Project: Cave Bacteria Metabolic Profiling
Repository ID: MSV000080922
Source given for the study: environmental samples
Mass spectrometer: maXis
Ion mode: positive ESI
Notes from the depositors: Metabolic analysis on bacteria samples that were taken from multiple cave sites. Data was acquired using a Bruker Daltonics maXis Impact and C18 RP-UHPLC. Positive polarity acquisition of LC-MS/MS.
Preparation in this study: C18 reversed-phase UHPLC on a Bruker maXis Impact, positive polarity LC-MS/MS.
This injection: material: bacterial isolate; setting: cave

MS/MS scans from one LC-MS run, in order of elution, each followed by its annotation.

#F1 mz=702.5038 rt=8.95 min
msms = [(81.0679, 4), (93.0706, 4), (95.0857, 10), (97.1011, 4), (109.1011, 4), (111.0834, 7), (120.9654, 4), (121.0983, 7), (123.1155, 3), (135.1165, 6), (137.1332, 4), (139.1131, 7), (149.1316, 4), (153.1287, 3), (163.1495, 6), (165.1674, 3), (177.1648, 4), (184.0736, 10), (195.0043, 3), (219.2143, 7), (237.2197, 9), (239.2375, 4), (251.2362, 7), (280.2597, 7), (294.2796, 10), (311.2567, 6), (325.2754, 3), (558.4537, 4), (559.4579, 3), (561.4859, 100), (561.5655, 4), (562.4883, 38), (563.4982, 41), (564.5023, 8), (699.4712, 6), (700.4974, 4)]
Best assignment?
The ion is C38H73NO8P+. Likely class: Glycerophospholipids.
Peak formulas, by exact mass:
- 93.0706 C7H9+
- 95.0857 C7H11+
- 109.1011 C8H13+
- 135.1165 C10H15+
- 137.1332 C10H17+
- 139.1131 C9H15O+
- 163.1495 C12H19+
- 177.1648 C13H21+
- 184.0736 C5H15NO4P+
- 237.2197 C16H29O+
- 251.2362 C17H31O+
- 294.2796 C19H36NO+
- 311.2567 C19H35O3+
- 561.4859 C36H65O4+

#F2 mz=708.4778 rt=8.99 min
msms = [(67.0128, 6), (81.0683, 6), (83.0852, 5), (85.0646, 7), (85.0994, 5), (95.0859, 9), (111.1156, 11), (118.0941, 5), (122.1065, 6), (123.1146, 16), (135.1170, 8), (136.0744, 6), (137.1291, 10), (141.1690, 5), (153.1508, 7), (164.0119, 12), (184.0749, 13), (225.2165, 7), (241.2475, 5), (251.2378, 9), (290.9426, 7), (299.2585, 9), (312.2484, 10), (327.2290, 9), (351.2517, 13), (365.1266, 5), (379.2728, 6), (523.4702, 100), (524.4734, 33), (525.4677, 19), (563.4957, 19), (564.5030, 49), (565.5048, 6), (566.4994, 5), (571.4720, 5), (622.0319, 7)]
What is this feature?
Level 3: PS 30:0 | C36H70NO10P | [M+H]+. Sum composition; the individual chains are not resolved.
Peak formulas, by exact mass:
- 81.0683 C6H9+
- 83.0852 C6H11+
- 85.0646 C5H9O+
- 85.0994 C6H13+
- 95.0859 C7H11+
- 111.1156 C8H15+
- 135.1170 C10H15+
- 136.0744 C8H10NO+
- 251.2378 C17H31O+
- 299.2585 C18H35O3+
- 351.2517 C21H35O4+
- 564.5030 C35H66NO4+

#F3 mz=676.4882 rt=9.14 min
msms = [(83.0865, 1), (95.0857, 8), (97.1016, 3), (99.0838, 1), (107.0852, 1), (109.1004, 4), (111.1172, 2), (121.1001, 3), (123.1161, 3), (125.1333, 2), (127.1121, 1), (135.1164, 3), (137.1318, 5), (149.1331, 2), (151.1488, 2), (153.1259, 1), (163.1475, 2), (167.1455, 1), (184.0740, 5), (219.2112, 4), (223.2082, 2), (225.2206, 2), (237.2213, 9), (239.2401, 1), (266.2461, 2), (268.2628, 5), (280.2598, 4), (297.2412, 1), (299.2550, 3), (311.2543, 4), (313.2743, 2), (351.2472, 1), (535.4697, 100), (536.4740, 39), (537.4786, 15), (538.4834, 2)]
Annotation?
The ion is C36H71NO8P+.
Peak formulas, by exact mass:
- 95.0857 C7H11+
- 109.1004 C8H13+
- 137.1318 C10H17+
- 237.2213 C16H29O+
- 268.2628 C17H34NO+
- 535.4697 C34H63O4+

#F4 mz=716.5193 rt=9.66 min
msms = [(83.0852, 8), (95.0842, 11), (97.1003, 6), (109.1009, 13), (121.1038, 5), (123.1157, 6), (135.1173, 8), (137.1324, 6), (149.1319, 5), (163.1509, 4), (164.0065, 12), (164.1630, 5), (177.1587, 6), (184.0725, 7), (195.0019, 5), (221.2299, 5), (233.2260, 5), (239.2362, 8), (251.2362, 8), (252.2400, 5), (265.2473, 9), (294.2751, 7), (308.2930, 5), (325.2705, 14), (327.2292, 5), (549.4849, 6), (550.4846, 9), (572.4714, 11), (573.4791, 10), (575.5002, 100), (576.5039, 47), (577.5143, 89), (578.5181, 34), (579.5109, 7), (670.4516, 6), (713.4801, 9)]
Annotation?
The ion is C39H75NO8P+.
Peak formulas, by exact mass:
- 83.0852 C6H11+
- 95.0842 C7H11+
- 97.1003 C7H13+
- 109.1009 C8H13+
- 123.1157 C9H15+
- 135.1173 C10H15+
- 137.1324 C10H17+
- 149.1319 C11H17+
- 184.0725 C5H15NO4P+
- 233.2260 C17H29+
- 239.2362 C16H31O+
- 251.2362 C17H31O+
- 308.2930 C20H38NO+
- 325.2705 C20H37O3+
- 550.4846 C34H64NO4+
- 572.4714 C36H62NO4+
- 575.5002 C37H67O4+
- 579.5109 C33H72O5P+

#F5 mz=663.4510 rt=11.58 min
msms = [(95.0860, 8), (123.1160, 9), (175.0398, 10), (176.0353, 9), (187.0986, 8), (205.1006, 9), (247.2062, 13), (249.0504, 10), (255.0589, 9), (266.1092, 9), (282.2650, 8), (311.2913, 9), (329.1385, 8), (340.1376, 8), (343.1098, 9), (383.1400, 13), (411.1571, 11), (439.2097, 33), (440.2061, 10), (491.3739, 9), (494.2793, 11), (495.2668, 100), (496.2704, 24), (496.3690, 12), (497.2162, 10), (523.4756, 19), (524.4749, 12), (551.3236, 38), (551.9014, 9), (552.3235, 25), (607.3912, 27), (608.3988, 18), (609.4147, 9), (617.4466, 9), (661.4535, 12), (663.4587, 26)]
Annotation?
The ion is C42H64O4P+. Likely class: Organic phosphoric acids and derivatives.
Peak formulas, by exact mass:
- 95.0860 C7H11+
- 123.1160 C9H15+
- 247.2062 C17H27O+
- 383.1400 C22H24O4P+
- 495.2668 C30H40O4P+
- 551.3236 C34H48O4P+
- 607.3912 C38H56O4P+ loss of C4H8
Chance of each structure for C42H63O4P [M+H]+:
- Tris(2,4-di-tert-butylphenyl)phosphate, CC(C)(C)c1ccc(OP(=O)(Oc2ccc(C(C)(C)C)cc2C(C)(C)C)Oc2ccc(C(C)(C)C)cc2C(C)(C)C)c(C(C)(C)C)c1 20%
- tris(2,6-ditert-butylphenyl) phosphate, CC(C)(C)c1cccc(C(C)(C)C)c1OP(=O)(Oc1c(C(C)(C)C)cccc1C(C)(C)C)Oc1c(C(C)(C)C)cccc1C(C)(C)C 5%
- none of these 75%
